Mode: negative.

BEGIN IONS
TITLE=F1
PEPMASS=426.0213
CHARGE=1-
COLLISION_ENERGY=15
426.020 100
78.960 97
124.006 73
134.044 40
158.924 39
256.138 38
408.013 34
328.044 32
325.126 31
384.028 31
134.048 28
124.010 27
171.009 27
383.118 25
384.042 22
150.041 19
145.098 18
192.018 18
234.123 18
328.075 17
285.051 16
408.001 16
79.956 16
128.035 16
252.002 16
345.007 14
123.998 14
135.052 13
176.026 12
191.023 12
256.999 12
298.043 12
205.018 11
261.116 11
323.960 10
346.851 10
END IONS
[M-H]- of C10H15N5O10P2: Adenosine 3',5'-diphosphate, Nc1ncnc2c1ncn2C1OC(COP(=O)(O)O)C(OP(=O)(O)O)C1O, or an isomer much like it. Class: Purine nucleotides. Observed at 50 s.
Fragment ions: 78.960: O3P-; 150.041: C4H8NO5-; 191.023: C5H8N2O4P-; 192.018: C4H7N3O4P-; 384.028: C9H14N4O9P2-•; 408.013: C10H12N5O9P2-; 426.020: precursor
Possible structures for C10H15N5O10P2 [M-H]- (probability): Adenosine 5'-diphosphate, Nc1ncnc2c1ncn2C1OC(COP(=O)(O)OP(=O)(O)O)C(O)C1O 29%; Adenosine 3',5'-diphosphate, Nc1ncnc2c1ncn2C1OC(COP(=O)(O)O)C(OP(=O)(O)O)C1O 15%; adenosine-2'-5'-diphosphate, Nc1ncnc2c1ncn2C1OC(COP(=O)(O)O)C(O)C1OP(=O)(O)O 4%; 8-hydroxy-dADP, Nc1ncnc2c1nc(O)n2C1CC(O)C(COP(=O)(O)OP(=O)(O)O)O1 4%; something else 48%

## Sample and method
MS platform: Waters SYNAPT G2-S
